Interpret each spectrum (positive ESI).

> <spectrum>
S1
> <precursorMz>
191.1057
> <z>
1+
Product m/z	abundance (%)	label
55.0531	6
77.0385	11	C6H5+
79.0542	19	C6H7+
91.0537	12	C7H7+
105.0434	6
105.0702	26	C8H9+ (loss of C4H6O2)
107.0495	5	C7H7O+ (loss of C5H8O)
108.0555	7
111.0441	13	C6H7O2+ (loss of C6H8)
115.0541	41	C9H7+ (loss of C3H8O2)
119.0475	8
123.0816	6
128.0622	17	C10H8+•
129.0681	15
130.0775	7	C10H10+•
131.0485	6	C9H7O+ (loss of C3H8O)
133.0638	9	C9H9O+ (loss of C3H6O)
135.0797	21	C9H11O+ (loss of C3H4O)
135.1169	7	C10H15+ (loss of C2O2)
145.1018	21	C11H13+ (loss of CH2O2)
146.1049	6
161.0586	20	C10H9O2+ (loss of C2H6)
162.0601	7
163.1112	26	C11H15O+ (loss of CO)
173.0962	24	C12H13O+ (loss of H2O)
175.0742	9	C11H11O2+ (loss of CH4)
176.0835	55	C11H12O2+•
191.1069	100	C12H15O2+ precursor
//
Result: Ion formula C12H15O2+; adduct and structure open. Confidence 0.99. RT 26.5 min.

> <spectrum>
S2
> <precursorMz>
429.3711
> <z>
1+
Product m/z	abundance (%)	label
57.0701	13	C4H9+
69.0708	6
71.0850	8	C5H11+
81.0695	16	C6H9+
85.1009	15	C6H13+
95.0860	4	C7H11+
111.1155	4
135.0809	13	C9H11O+
137.0947	15
149.0959	19	C10H13O+
151.0749	7	C9H11O2+
163.1125	17
165.0907	100	C10H13O2+
165.1198	4
166.0944	6
167.0687	11
176.0831	6
177.0921	7
191.1066	11	C12H15O2+
205.1226	12	C13H17O2+
303.2323	5	C20H31O2+
429.3738	43	C29H49O2+ precursor
//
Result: Ion formula C29H49O2+; adduct and structure open. Confidence 0.99. RT 27.0 min.

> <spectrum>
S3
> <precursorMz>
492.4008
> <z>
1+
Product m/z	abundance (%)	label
57.0813	11
67.0570	8
74.0956	8	C4H12N+
96.0959	7
115.0760	9	C6H11O2+
125.0952	8	C8H13O+
129.0548	11	C6H9O3+
134.0608	23	C8H8NO+
147.1168	9	C11H15+
155.0888	8
176.1089	8
189.1089	8
192.1074	11
206.0807	11
226.2164	9	C14H28NO+
227.1774	9
270.2427	100	C16H32NO2+
271.2493	10
272.2562	13
301.1820	8
355.2153	7
421.2243	8
429.3630	11
435.2826	7
473.3903	8
481.8541	8
490.3970	18
492.4034	86
//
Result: Ion formula C28H55NNaO4+; adduct and structure open. Another ion of the same compound would help confirm this. Confidence 0.93. RT 26.1 min.

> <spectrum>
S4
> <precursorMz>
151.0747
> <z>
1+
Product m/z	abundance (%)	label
45.0328	15	C2H5O+
45.0409	10
51.0249	11
53.0380	18	C4H5+ (loss of C5H6O2)
55.0548	19	C4H7+ (loss of C5H4O2)
67.0536	42	C5H7+ (loss of C4H4O2)
69.0341	23	C4H5O+ (loss of C5H6O)
77.0384	18	C6H5+ (loss of C3H6O2)
79.0552	40
80.0597	16
81.0338	12	C5H5O+ (loss of C4H6O)
81.0606	10
81.0687	10
83.0490	19	C5H7O+ (loss of C4H4O)
93.0697	21	C7H9+ (loss of C2H2O2)
95.0511	11
95.0849	43	C7H11+ (loss of C2O2)
97.0628	17
105.0430	18
105.0713	25
107.0483	25	C7H7O+ (loss of C2H4O)
108.0562	30	C7H8O+•
122.0814	10
123.0812	100	C8H11O+ (loss of CO)
124.0399	10
135.1063	11
136.0929	11
151.0753	78	C9H11O2+ precursor
//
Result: Ion formula C9H11O2+; adduct and structure open. Confidence 1.00. RT 26.6 min.
Candidates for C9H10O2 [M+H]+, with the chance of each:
2-Ethyl-4-(2-furanyl)-2-propenal, CCC(C=O)=Cc1ccco1: 0.28
2-(furan-3-ylmethylidene)butanal, CCC(C=O)=Cc1ccoc1: 0.09
3-(4-methylfuran-2-yl)but-2-enal, CC(=CC=O)c1cc(C)co1: 0.06
other: 0.57

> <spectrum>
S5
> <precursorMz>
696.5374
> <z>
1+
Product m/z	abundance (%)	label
69.0335	6	C4H5O+
71.0886	6
81.0341	5	C5H5O+
85.0286	6	C4H5O2+
85.0995	6
86.0952	7
87.0440	9	C4H7O2+
95.0866	7
96.0778	6
113.0416	7
119.0822	10
121.0975	6
151.1459	6
189.1230	5
201.1645	5	C15H21+
216.1385	5	C14H18NO+
248.2365	5	C17H30N+
262.2521	100	C18H32N+
263.2576	10
266.1950	6	C12H28NO5+
280.2646	23
281.2721	5
309.2753	9
461.2318	5
504.4846	5
516.4819	6
552.1303	6
696.5432	33	C40H74NO8+ precursor
//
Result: Ion formula C40H74NO8+; adduct and structure open. Likely class: Sphingolipids. Confidence 1.00. RT 26.1 min.

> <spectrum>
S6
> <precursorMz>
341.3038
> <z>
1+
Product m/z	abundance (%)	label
45.0155	3
50.9707	3
55.0540	10	C4H7+
57.0338	29	C3H5O+
57.0700	71	C4H9+
58.0368	3
58.0753	4
67.0548	8	C5H7+
71.0853	18	C5H11+
71.1037	3
81.0681	4
83.0844	7
85.1016	13	C6H13+
89.0587	4
95.0850	20	C7H11+
97.1024	6
109.0995	7
111.1183	3
121.0857	4	C5H13O3+
123.1150	4
137.1313	4	C10H17+
193.1938	3	C14H25+
215.2027	3
285.2791	12	C18H37O2+ (loss of C3H4O)
286.2753	3
332.8430	3
339.2450	3
341.3052	100	C21H41O3+ precursor
//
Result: Ion formula C21H41O3+; adduct and structure open. Likely class: Glycerolipids. Confidence 1.00. RT 26.3 min.

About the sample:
Sample origin: Nepenthes x ventrata
Acquired on: Bruker Daltonics maXis series
Method: concentrated injection, positive mode
Extract: polar (methanol buffer)
Time: 72 h
Treatment: untreated (no prey)
Material: leaf blade
Data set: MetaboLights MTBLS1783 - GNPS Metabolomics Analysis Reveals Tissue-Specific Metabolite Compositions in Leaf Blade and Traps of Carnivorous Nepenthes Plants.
Tags: GNPS Metabolomics MetaboLights
